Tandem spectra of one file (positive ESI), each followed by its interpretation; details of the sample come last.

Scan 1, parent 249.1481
119.0860;26 C9H11+|133.1017;20 C10H13+|145.1012;21 C11H13+|147.0806;30 C10H11O+|161.0964;30 C11H13O+|
175.0757;31 C11H11O2+|175.1122;22 C12H15O+|185.1326;22 C14H17+|189.0914;45 C12H13O2+|189.1276;39 C13H17O+|
203.1073;20 C13H15O2+|203.1437;42 C14H19O+|231.1384;60 C15H19O2+|249.1492;100 C15H21O3+ precursor
-> Ion formula C15H21O3+; adduct and structure open. Likely class: Prenol lipids. Retention time: 4.5 min.

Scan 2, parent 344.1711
167.0704;88 C9H11O3+|207.1018;56 C12H15O3+|209.0810;49 C11H13O4+|221.1172;50 C13H17O3+|224.0921;93 C11H14NO4+|
235.0970;59 C13H15O4+|249.1127;80 C14H17O4+|267.1233;60 C14H19O5+|277.1078;77 C15H17O5+|277.1438;56|
295.1182;100 C15H19O6+|309.1334;76 C16H21O6+|309.1702;49|327.1449;49 C16H23O7+
-> Ion formula probably C16H26NO7+. Retention time: 4.2 min.

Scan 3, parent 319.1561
185.0963;20 C13H13O+|199.1117;24 C14H15O+|213.0915;20 C14H13O2+|213.1283;21 C15H17O+|231.1024;23 C14H15O3+|
241.0856;19 C15H13O3+|241.1228;21 C16H17O2+|259.0956;32|259.1335;31 C16H19O3+|273.1493;31 C17H21O3+|
301.1099;21|301.1446;40 C18H21O4+|301.1806;20|319.1544;100 C18H23O5+ precursor
-> Ion formula C18H23O5+; adduct and structure open. Retention time: 4.2 min.

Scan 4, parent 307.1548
161.0598;37 C10H9O2+|173.0963;39 C12H13O+|187.1118;46 C13H15O+|201.1276;33 C14H17O+|215.1069;37 C14H15O2+|
219.0661;35 C12H11O4+|229.0864;34 C14H13O3+|229.1224;59 C15H17O2+|247.0968;47 C14H15O4+|247.1333;48 C15H19O3+|
275.0930;32|275.1293;43 C16H19O4+|289.1449;48 C17H21O4+|307.1553;100 C17H23O5+ precursor
-> Ion formula C17H23O5+; adduct and structure open. Retention time: 4.3 min.

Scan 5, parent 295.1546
161.0963;49 C11H13O+|175.0756;59 C11H11O2+|175.1120;54 C12H15O+|189.0915;44 C12H13O2+|189.1279;47 C13H17O+|
199.1119;48 C14H15O+|203.1069;48 C13H15O2+|217.1226;100 C14H17O2+|235.0969;64 C13H15O4+|235.1326;61 C14H19O3+|
245.1177;46 C15H17O3+|263.1284;56 C15H19O4+|277.1445;54 C16H21O4+|295.1550;58 C16H23O5+ precursor
-> Ion formula C16H23O5+; adduct and structure open. Retention time: 4.4 min.

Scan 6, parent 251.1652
107.0862;16 C8H11+|131.0858;13 C10H11+|145.1013;22 C11H13+|147.1169;19 C11H15+|149.0965;16 C10H13O+|
163.1122;13 C11H15O+|173.0965;15 C12H13O+|177.0911;17 C11H13O2+|191.0705;16|191.1071;23 C12H15O2+|
191.1432;20 C13H19O+|205.1590;20 C14H21O+|233.1541;39 C15H21O2+|251.1649;100 C15H23O3+ precursor
-> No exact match. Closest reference: artemisinin, CC1CCC2C(C)C(=O)OC3OC4(C)CCC1C32OO4 ([M+H-H2O]+ 265.1434), shifted by -13.9793 (+H2 -O). Ion formula C15H23O3+. The formula is firmer than the structure. Retention time: 4.5 min.

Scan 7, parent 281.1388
133.1015;44 C10H13+|153.0547;64 C8H9O3+|161.0964;81 C11H13O+|175.1120;79 C12H15O+|189.0912;53 C12H13O2+|
203.1069;88 C13H15O2+|207.1018;50 C12H15O3+|221.0813;62 C12H13O4+|221.1170;91 C13H17O3+|231.1018;46 C14H15O3+|
235.1329;48 C14H19O3+|249.1125;80 C14H17O4+|263.1281;59 C15H19O4+|281.1398;100 C15H21O5+ precursor
-> Ion formula C15H21O5+; adduct and structure open. Retention time: 4.3 min.

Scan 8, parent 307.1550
159.1172;45 C12H15+|173.0965;65 C12H13O+|187.0758;40 C12H11O2+|187.1120;66 C13H15O+|201.0913;40 C13H13O2+|
215.1069;62 C14H15O2+|229.1226;72 C15H17O2+|247.0970;68 C14H15O4+|247.1330;71 C15H19O3+|261.1488;44 C16H21O3+|
275.0924;42|275.1283;65 C16H19O4+|289.1439;53 C17H21O4+|307.1540;100 C17H23O5+ precursor
-> Ion formula C17H23O5+; adduct and structure open. Retention time: 4.4 min.

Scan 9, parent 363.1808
226.0795;23|229.1227;16 C15H17O2+|243.1013;16 C15H15O3+|243.1381;17 C16H19O2+|257.1534;22 C17H21O2+|
285.1494;28 C18H21O3+|299.1648;21 C19H23O3+|303.1598;30 C18H23O4+|313.1441;15 C19H21O4+|317.1750;17 C19H25O4+|
327.1597;19 C20H23O4+|331.1555;15 C19H23O5+|345.1699;37 C20H25O5+|363.1807;100 C20H27O6+ precursor
-> Likely formula C20H26O6 ([M+H]+, ion C20H27O6+). Retention time: 4.4 min.

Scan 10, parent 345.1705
95.0862;17 C7H11+|137.0598;19 C8H9O2+|175.0755;43 C11H11O2+|189.0917;17 C12H13O2+|193.0866;33 C11H13O3+|
225.1283;20 C16H17O+|267.1394;24 C18H19O2+|285.1136;22 C17H17O4+|285.1493;31 C18H21O3+|299.1649;25 C19H23O3+|
313.1441;22 C19H21O4+|327.1229;17|327.1601;41 C20H23O4+|345.1697;100 C20H25O5+ precursor
-> Ion formula C20H25O5+; adduct and structure open. Retention time: 4.4 min.

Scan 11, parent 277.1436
157.0499;100 C7H9O4+|189.0910;22 C12H13O2+|199.1119;21 C14H15O+|203.0708;21 C12H11O3+|215.1074;29 C14H15O2+|
217.0861;40 C13H13O3+|217.1223;48 C14H17O2+|231.1377;21 C15H19O2+|245.0449;39|245.0814;36|
245.1175;22 C15H17O3+|259.0969;44|259.1331;21 C16H19O3+|277.1437;58 C16H21O4+ precursor
-> Ion formula C16H21O4+; adduct and structure open. Retention time: 4.3 min.

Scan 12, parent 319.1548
161.0600;37 C10H9O2+|185.0968;22 C13H13O+|199.1119;28 C14H15O+|213.1288;21 C15H17O+|227.1062;20 C15H15O2+|
241.1230;33 C16H17O2+|259.0965;41 C15H15O4+|259.1322;35|273.1496;34 C17H21O3+|287.0922;34|
287.1288;33 C17H19O4+|301.1443;30 C18H21O4+|301.1804;25|319.1539;100 C18H23O5+ precursor
-> Ion formula C18H23O5+; adduct and structure open. Retention time: 4.5 min.

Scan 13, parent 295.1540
175.0758;65 C11H11O2+|175.1119;61 C12H15O+|189.0915;56 C12H13O2+|189.1278;65 C13H17O+|203.0706;55|
203.1070;53 C13H15O2+|217.0868;65 C13H13O3+|217.1225;100 C14H17O2+|235.0611;68|235.0970;68 C13H15O4+|
235.1328;68 C14H19O3+|263.0922;55|263.1285;69 C15H19O4+|295.1548;65 C16H23O5+ precursor
-> Likely formula C16H22O5 ([M+H]+, ion C16H23O5+). Retention time: 4.3 min.

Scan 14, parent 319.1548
135.0806;17 C9H11O+|199.1121;20 C14H15O+|213.1272;22 C15H17O+|227.1067;18 C15H15O2+|241.0858;17 C15H13O3+|
241.1225;27 C16H17O2+|259.0942;24|259.1342;33 C16H19O3+|273.1491;26 C17H21O3+|287.0556;21|
287.1284;18 C17H19O4+|301.1444;29 C18H21O4+|301.1805;19|319.1543;100 C18H23O5+ precursor
-> Ion formula C18H23O5+; adduct and structure open. Retention time: 4.3 min.

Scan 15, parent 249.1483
119.0859;19 C9H11+|133.1013;14 C10H13+|147.0806;16 C10H11O+|161.0965;25 C11H13O+|161.1326;16 C12H17+|
175.0757;16 C11H11O2+|175.1118;20 C12H15O+|185.1328;13 C14H17+|189.0548;14|189.0913;32 C12H13O2+|
189.1276;23 C13H17O+|203.1434;30 C14H19O+|231.1383;40 C15H19O2+|249.1492;100 C15H21O3+ precursor
-> Ion formula C15H21O3+; adduct and structure open. Retention time: 4.4 min.

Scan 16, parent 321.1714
173.0964;31 C12H13O+|201.0913;45 C13H13O2+|229.0862;39|233.0814;32 C13H13O4+|233.1172;50 C14H17O3+|
243.1022;32 C15H15O3+|243.1382;43 C16H19O2+|261.0771;36|261.1141;47 C15H17O4+|261.1503;41 C16H21O3+|
275.1657;32 C17H23O3+|289.1450;32 C17H21O4+|303.1606;49 C18H23O4+|321.1707;100 C18H25O5+ precursor
-> Ion formula C18H25O5+; adduct and structure open. Retention time: 4.4 min.

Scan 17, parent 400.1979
231.1015;40|245.1175;60|259.1319;39|273.1129;62 C16H17O4+|287.1286;62 C17H19O4+|
291.1232;50 C16H19O5+|305.1385;73 C17H21O5+|319.1179;66 C17H19O6+|323.1494;45 C17H23O6+|333.1337;72 C18H21O6+|
333.1705;43|351.1446;100 C18H23O7+|365.1605;57 C19H25O7+|383.1686;38
-> Likely formula C19H26O8 ([M+NH4]+, ion C19H30NO8+). Retention time: 4.4 min.

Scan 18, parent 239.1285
85.0655;3|93.0705;3|95.0498;5 C6H7O+|101.0604;3|105.0341;100 C7H5O+|
119.0859;4|121.1016;7 C9H13+|123.0808;25 C8H11O+|133.1014;3|163.0756;77 C10H11O2+|
163.1117;4|179.1069;7 C11H15O2+|207.1019;7 C12H15O3+|239.1276;5 C13H19O4+ precursor
-> Likely formula C13H18O4 ([M+H]+, ion C13H19O4+). Likely class: Benzene and substituted derivatives. Retention time: 4.4 min.

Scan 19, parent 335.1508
131.0493;37 C9H7O+|131.0858;31 C10H11+|132.0528;39|187.1119;31 C13H15O+|215.1072;33 C14H15O2+|
229.1225;32 C15H17O2+|243.1020;34 C15H15O3+|257.1174;39 C16H17O3+|275.0921;29 C15H15O5+|275.1284;49 C16H19O4+|
303.1235;34 C17H19O5+|317.1390;30 C18H21O5+|317.1757;46|335.1483;100 C18H23O6+ precursor
-> Ion formula C18H23O6+; adduct and structure open. Retention time: 4.4 min.

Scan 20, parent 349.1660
215.1073;25 C14H15O2+|229.0863;25 C14H13O3+|229.1227;30 C15H17O2+|243.1380;32 C16H19O2+|257.1169;34 C16H17O3+|
271.1334;45 C17H19O3+|285.1853;30|289.1438;35 C17H21O4+|299.1280;24 C18H19O4+|313.1802;25|
317.1391;33 C18H21O5+|331.1544;41 C19H23O5+|331.1909;33|349.1641;100 C19H25O6+ precursor
-> Ion formula C19H25O6+; adduct and structure open. Retention time: 4.4 min.

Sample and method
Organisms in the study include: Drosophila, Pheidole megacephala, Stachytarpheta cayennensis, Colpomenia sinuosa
Acquired on: Q Exactive
Material: seawater dissolved organic matter
Latitude and longitude as deposited: 21.62 N, 158.01 W
Method: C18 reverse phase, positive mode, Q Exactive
Extract: methanol (100%)
Project: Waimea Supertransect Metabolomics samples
